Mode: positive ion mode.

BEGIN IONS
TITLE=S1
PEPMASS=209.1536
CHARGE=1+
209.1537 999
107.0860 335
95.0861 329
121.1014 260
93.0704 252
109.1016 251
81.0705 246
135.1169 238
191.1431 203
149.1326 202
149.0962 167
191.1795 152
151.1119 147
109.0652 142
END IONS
The ion is C13H21O2+. tR 615 s.
Peak formulas, by exact mass: 81.0705 = C6H9+ | 93.0704 = C7H9+ | 95.0861 = C7H11+ | 107.0860 = C8H11+ | 109.0652 = C7H9O+ | 109.1016 = C8H13+ | 149.1326 = C11H17+ (C2H4O2 lost) | 151.1119 = C10H15O+ (C3H6O lost) | 191.1431 = C13H19O+ (H2O lost) | 209.1537 = C13H21O2+ precursor

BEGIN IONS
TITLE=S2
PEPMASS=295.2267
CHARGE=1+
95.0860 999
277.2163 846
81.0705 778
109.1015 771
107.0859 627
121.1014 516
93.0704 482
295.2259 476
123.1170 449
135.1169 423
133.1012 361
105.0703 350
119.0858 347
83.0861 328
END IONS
The ion is C18H31O3+. tR 622 s.
Peak formulas, by exact mass: 81.0705 = C6H9+ | 83.0861 = C6H11+ | 93.0704 = C7H9+ | 95.0860 = C7H11+ | 105.0703 = C8H9+ | 107.0859 = C8H11+ | 109.1015 = C8H13+ | 119.0858 = C9H11+ | 123.1170 = C9H15+ | 277.2163 = C18H29O2+ (H2O lost) | 295.2259 = C18H31O3+ precursor

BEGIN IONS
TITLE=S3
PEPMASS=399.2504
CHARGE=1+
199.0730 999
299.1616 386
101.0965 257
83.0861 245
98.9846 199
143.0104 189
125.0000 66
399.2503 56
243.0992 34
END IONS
[M+H]+, C18H39O7P, C(CC)COCCOP(=O)(OCCOCCCC)OCCOCCCC, Tri(butoxyethyl)phosphate [level 2]. tR 622 s.
Peak formulas, by exact mass: 83.0861 = C6H11+ | 98.9846 = H4O4P+ | 101.0965 = C6H13O+ (piece *CCOCCCC) | 125.0000 = C2H6O4P+ | 143.0104 = C2H8O5P+ | 199.0730 = C6H16O5P+ | 243.0992 = C8H20O6P+ | 299.1616 = C12H28O6P+ (piece *OP(=O)(OCCOCCCC)OCCOCCCC) | 399.2503 = C18H40O7P+ precursor

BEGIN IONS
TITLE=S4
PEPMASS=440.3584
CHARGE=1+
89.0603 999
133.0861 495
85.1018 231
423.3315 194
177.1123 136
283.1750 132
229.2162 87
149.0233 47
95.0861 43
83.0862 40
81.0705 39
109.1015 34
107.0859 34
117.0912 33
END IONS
Ion C22H50NO7+, likely [M+NH4]+ of C22H46O7; structure open. Class: Organooxygen compounds. tR 618 s.
Chance of each structure for C22H46O7 [M+NH4]+: 0.45 CCCCCCCCCCOCCOCCOCCOCCOCCOCCO | 0.06 CC(C)CCCCCCCOCCOCCOCCOCCOCCOCCO | 0.49 not listed
Peak formulas, by exact mass: 83.0862 = C6H11+ | 85.1018 = C6H13+ | 89.0603 = C4H9O2+ | 95.0861 = C7H11+ | 177.1123 = C8H17O4+ | 229.2162 = C14H29O2+ | 283.1750 = C12H27O7+ | 423.3315 = C22H47O7+ (NH3 lost)

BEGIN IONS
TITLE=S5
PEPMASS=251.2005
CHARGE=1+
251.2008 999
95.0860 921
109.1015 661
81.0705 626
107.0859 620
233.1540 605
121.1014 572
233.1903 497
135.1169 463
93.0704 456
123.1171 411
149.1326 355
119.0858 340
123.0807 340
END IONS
The ion is C16H27O2+. tR 622 s.
Peak formulas, by exact mass: 81.0705 = C6H9+ | 93.0704 = C7H9+ | 95.0860 = C7H11+ | 107.0859 = C8H11+ | 109.1015 = C8H13+ | 119.0858 = C9H11+ | 123.1171 = C9H15+ | 149.1326 = C11H17+ | 233.1903 = C16H25O+ (H2O lost) | 251.2008 = C16H27O2+ precursor

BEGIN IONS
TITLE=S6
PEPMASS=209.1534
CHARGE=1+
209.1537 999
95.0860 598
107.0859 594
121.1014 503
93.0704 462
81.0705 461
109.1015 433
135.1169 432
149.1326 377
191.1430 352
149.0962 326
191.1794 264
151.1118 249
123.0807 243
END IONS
The ion is C13H21O2+. tR 625 s.
Peak formulas, by exact mass: 81.0705 = C6H9+ | 93.0704 = C7H9+ | 95.0860 = C7H11+ | 107.0859 = C8H11+ | 109.1015 = C8H13+ | 149.1326 = C11H17+ (C2H4O2 lost) | 151.1118 = C10H15O+ (C3H6O lost) | 191.1430 = C13H19O+ (H2O lost) | 209.1537 = C13H21O2+ precursor

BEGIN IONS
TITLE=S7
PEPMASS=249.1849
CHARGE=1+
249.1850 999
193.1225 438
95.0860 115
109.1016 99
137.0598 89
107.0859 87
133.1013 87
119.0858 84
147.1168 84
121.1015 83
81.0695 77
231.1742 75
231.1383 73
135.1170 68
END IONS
The ion is C16H25O2+. tR 616 s.
Peak formulas, by exact mass: 81.0695 = C6H9+ | 95.0860 = C7H11+ | 107.0859 = C8H11+ | 109.1016 = C8H13+ | 119.0858 = C9H11+ | 137.0598 = C8H9O2+ | 193.1225 = C12H17O2+ (C4H8 lost) | 231.1742 = C16H23O+ (H2O lost) | 249.1850 = C16H25O2+ precursor

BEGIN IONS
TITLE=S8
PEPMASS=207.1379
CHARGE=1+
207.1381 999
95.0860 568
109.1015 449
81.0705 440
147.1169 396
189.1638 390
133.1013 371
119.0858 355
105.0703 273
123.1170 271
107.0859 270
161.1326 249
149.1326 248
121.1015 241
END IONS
The ion is C13H19O2+. tR 614 s.
Peak formulas, by exact mass: 81.0705 = C6H9+ | 95.0860 = C7H11+ | 105.0703 = C8H9+ | 107.0859 = C8H11+ | 109.1015 = C8H13+ (C5H6O2 lost) | 119.0858 = C9H11+ (C4H8O2 lost) | 123.1170 = C9H15+ (C4H4O2 lost) | 149.1326 = C11H17+ (C2H2O2 lost) | 161.1326 = C12H17+ (CH2O2 lost) | 207.1381 = C13H19O2+ precursor

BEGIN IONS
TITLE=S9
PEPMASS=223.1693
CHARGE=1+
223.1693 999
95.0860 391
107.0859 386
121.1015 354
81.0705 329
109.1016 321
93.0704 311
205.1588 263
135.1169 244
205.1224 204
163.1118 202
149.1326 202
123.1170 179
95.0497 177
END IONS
The ion is C14H23O2+. tR 621 s.
Peak formulas, by exact mass: 81.0705 = C6H9+ | 93.0704 = C7H9+ | 95.0497 = C6H7O+ | 95.0860 = C7H11+ | 107.0859 = C8H11+ | 109.1016 = C8H13+ | 123.1170 = C9H15+ | 149.1326 = C11H17+ (C3H6O2 lost) | 163.1118 = C11H15O+ (C3H8O lost) | 205.1588 = C14H21O+ (H2O lost) | 223.1693 = C14H23O2+ precursor

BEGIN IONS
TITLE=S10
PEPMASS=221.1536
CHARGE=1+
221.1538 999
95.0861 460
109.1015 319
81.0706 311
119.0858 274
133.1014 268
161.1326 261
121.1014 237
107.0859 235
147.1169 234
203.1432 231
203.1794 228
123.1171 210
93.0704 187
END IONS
The ion is C14H21O2+. tR 616 s.
Peak formulas, by exact mass: 81.0706 = C6H9+ | 93.0704 = C7H9+ | 95.0861 = C7H11+ | 107.0859 = C8H11+ | 109.1015 = C8H13+ | 119.0858 = C9H11+ | 123.1171 = C9H15+ (C5H6O2 lost) | 161.1326 = C12H17+ (C2H4O2 lost) | 203.1432 = C14H19O+ (H2O lost) | 221.1538 = C14H21O2+ precursor

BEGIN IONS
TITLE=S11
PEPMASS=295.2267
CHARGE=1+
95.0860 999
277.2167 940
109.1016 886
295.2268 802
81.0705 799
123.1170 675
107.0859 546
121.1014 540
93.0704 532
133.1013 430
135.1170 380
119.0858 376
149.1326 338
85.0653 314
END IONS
The ion is C18H31O3+. tR 614 s.
Peak formulas, by exact mass: 81.0705 = C6H9+ | 85.0653 = C5H9O+ | 93.0704 = C7H9+ | 95.0860 = C7H11+ | 107.0859 = C8H11+ | 109.1016 = C8H13+ | 119.0858 = C9H11+ | 123.1170 = C9H15+ | 149.1326 = C11H17+ | 277.2167 = C18H29O2+ (H2O lost) | 295.2268 = C18H31O3+ precursor

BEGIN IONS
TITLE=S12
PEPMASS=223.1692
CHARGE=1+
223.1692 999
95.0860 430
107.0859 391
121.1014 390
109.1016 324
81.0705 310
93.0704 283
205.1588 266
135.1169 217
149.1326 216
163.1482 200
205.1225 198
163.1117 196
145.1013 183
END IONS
The ion is C14H23O2+. tR 615 s.
Peak formulas, by exact mass: 81.0705 = C6H9+ | 93.0704 = C7H9+ | 95.0860 = C7H11+ | 107.0859 = C8H11+ | 109.1016 = C8H13+ | 145.1013 = C11H13+ (C3H10O2 lost) | 149.1326 = C11H17+ (C3H6O2 lost) | 163.1117 = C11H15O+ (C3H8O lost) | 163.1482 = C12H19+ (C2H4O2 lost) | 205.1588 = C14H21O+ (H2O lost) | 223.1692 = C14H23O2+ precursor

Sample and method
Study organism: Lingulodinium
Acquired on: Q Exactive
Preparation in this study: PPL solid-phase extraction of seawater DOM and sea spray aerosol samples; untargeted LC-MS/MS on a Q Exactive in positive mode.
Run details: method: positive mode; setting: coastal pier, red tide bloom; material: sea spray aerosol (PPL extracted)
Dataset: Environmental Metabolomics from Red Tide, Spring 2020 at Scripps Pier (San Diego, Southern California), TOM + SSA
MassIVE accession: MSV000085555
